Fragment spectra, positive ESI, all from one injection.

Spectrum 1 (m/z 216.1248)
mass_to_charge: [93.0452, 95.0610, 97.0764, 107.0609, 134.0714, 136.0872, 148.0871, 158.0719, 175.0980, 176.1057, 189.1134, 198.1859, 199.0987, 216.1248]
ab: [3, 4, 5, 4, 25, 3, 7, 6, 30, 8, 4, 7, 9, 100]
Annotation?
Composition C11H14N5+; not identified further. tR 14.0 min.
Peaks:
  93.0452 C5H5N2+
  95.0610 C5H7N2+
  97.0764 C5H9N2+
  107.0609 C6H7N2+
  134.0714 C7H8N3+ (C4H6N2 lost)
  136.0872 C7H10N3+ (C4H4N2 lost)
  148.0871 C8H10N3+ (C3H4N2 lost)
  158.0719 C9H8N3+ (C2H6N2 lost)
  175.0980 C9H11N4+ (C2H3N lost)
  176.1057 C9H12N4+•
  189.1134 C10H13N4+ (HCN lost)
  199.0987 C11H11N4+ (NH3 lost)
  216.1248 C11H14N5+ precursor

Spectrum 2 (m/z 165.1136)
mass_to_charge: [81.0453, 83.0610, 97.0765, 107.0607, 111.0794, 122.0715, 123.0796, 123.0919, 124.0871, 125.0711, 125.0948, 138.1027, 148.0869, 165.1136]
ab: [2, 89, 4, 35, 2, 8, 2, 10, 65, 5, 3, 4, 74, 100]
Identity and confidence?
Composition C8H13N4+; not identified further. tR 14.0 min.
Peaks:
  83.0610 C4H7N2+ (C4H6N2 lost)
  97.0765 C5H9N2+ (C3H4N2 lost)
  107.0607 C6H7N2+ (C2H6N2 lost)
  122.0715 C6H8N3+ (C2H5N lost)
  123.0919 C7H11N2+ (CH2N2 lost)
  124.0871 C6H10N3+ (C2H3N lost)
  148.0869 C8H10N3+ (NH3 lost)
  165.1136 C8H13N4+ precursor

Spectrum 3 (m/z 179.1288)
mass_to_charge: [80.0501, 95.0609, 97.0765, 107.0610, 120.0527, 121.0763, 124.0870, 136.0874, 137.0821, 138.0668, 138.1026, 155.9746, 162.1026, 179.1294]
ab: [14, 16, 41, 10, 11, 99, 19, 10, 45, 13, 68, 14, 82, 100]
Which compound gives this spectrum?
Composition C9H15N4+; not identified further. tR 14.1 min.
Peaks:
  80.0501 C5H6N+ (C4H9N3 lost)
  95.0609 C5H7N2+ (C4H8N2 lost)
  97.0765 C5H9N2+ (C4H6N2 lost)
  107.0610 C6H7N2+ (C3H8N2 lost)
  121.0763 C7H9N2+ (C2H6N2 lost)
  124.0870 C6H10N3+ (C3H5N lost)
  136.0874 C7H10N3+ (C2H5N lost)
  137.0821 C6H9N4+ (C3H6 lost)
  138.1026 C7H12N3+ (C2H3N lost)
  162.1026 C9H12N3+ (NH3 lost)
  179.1294 C9H15N4+ precursor

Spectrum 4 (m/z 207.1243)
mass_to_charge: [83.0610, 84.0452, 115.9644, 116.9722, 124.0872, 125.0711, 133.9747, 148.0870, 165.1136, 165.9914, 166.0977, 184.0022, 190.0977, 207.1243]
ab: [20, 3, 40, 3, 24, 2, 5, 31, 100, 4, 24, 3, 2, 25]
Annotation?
Composition C10H15N4O+; not identified further. tR 14.2 min.
Peaks:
  83.0610 C4H7N2+
  124.0872 C6H10N3+ (C4H5NO lost)
  148.0870 C8H10N3+ (C2H5NO lost)
  165.1136 C8H13N4+ (C2H2O lost)
  166.0977 C8H12N3O+ (C2H3N lost)
  207.1243 C10H15N4O+ precursor

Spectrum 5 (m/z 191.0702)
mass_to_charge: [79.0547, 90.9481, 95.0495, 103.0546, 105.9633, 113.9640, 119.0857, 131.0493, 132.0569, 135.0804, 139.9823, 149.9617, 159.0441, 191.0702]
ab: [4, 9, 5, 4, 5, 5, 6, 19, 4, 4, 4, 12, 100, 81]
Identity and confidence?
Composition C11H11O3+; not identified further. tR 14.5 min.
Peaks:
  95.0495 C6H7O+ (C5H4O2 lost)
  103.0546 C8H7+ (C3H4O3 lost)
  119.0857 C9H11+ (C2O3 lost)
  131.0493 C9H7O+ (C2H4O2 lost)
  159.0441 C10H7O2+ (CH4O lost)
  191.0702 C11H11O3+ precursor

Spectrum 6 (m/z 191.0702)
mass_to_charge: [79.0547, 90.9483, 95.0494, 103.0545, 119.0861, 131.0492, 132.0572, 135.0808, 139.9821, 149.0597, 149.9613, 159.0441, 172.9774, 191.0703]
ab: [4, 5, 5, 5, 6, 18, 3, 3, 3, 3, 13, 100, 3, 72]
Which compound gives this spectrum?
Composition C11H11O3+; not identified further. tR 14.6 min.
Peaks:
  79.0547 C6H7+
  95.0494 C6H7O+ (C5H4O2 lost)
  103.0545 C8H7+ (C3H4O3 lost)
  119.0861 C9H11+ (C2O3 lost)
  131.0492 C9H7O+ (C2H4O2 lost)
  159.0441 C10H7O2+ (CH4O lost)
  191.0703 C11H11O3+ precursor

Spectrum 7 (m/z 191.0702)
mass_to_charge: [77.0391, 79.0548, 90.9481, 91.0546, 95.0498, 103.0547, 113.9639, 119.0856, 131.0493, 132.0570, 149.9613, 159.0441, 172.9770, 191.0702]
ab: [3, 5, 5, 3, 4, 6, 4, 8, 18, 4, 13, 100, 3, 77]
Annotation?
Composition C11H11O3+; not identified further. tR 14.7 min.
Peaks:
  79.0548 C6H7+
  103.0547 C8H7+ (C3H4O3 lost)
  119.0856 C9H11+ (C2O3 lost)
  131.0493 C9H7O+ (C2H4O2 lost)
  159.0441 C10H7O2+ (CH4O lost)
  191.0702 C11H11O3+ precursor

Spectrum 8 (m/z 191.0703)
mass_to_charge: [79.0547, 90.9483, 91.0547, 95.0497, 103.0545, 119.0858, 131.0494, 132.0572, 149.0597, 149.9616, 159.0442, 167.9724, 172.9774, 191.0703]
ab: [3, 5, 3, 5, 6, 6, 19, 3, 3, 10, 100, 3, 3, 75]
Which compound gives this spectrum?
Composition C11H11O3+; not identified further. tR 14.8 min.
Peaks:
  95.0497 C6H7O+ (C5H4O2 lost)
  103.0545 C8H7+ (C3H4O3 lost)
  119.0858 C9H11+ (C2O3 lost)
  131.0494 C9H7O+ (C2H4O2 lost)
  159.0442 C10H7O2+ (CH4O lost)
  191.0703 C11H11O3+ precursor

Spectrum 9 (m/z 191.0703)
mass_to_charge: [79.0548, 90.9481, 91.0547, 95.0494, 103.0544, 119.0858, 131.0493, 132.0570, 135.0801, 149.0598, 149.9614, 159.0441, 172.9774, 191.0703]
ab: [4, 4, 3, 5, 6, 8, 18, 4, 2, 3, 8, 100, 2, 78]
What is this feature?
Composition C11H11O3+; not identified further. tR 14.9 min.
Peaks:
  95.0494 C6H7O+ (C5H4O2 lost)
  103.0544 C8H7+ (C3H4O3 lost)
  119.0858 C9H11+ (C2O3 lost)
  131.0493 C9H7O+ (C2H4O2 lost)
  159.0441 C10H7O2+ (CH4O lost)
  191.0703 C11H11O3+ precursor

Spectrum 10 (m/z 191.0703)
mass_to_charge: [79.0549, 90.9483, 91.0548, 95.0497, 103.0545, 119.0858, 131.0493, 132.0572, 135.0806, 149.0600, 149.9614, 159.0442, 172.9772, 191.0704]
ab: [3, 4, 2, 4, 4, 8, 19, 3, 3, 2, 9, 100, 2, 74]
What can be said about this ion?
Composition C11H11O3+; not identified further. tR 15.0 min.
Peaks:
  103.0545 C8H7+ (C3H4O3 lost)
  119.0858 C9H11+ (C2O3 lost)
  131.0493 C9H7O+ (C2H4O2 lost)
  159.0442 C10H7O2+ (CH4O lost)
  191.0704 C11H11O3+ precursor

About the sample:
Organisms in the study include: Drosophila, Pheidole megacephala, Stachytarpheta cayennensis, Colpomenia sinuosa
MS platform: Q Exactive
Preparation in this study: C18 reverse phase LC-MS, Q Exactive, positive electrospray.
Material: insect
Extract: methanol-water (4:1)
Method: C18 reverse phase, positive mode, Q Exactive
Latitude and longitude as deposited: 21.63 N, 158.04 W
Study: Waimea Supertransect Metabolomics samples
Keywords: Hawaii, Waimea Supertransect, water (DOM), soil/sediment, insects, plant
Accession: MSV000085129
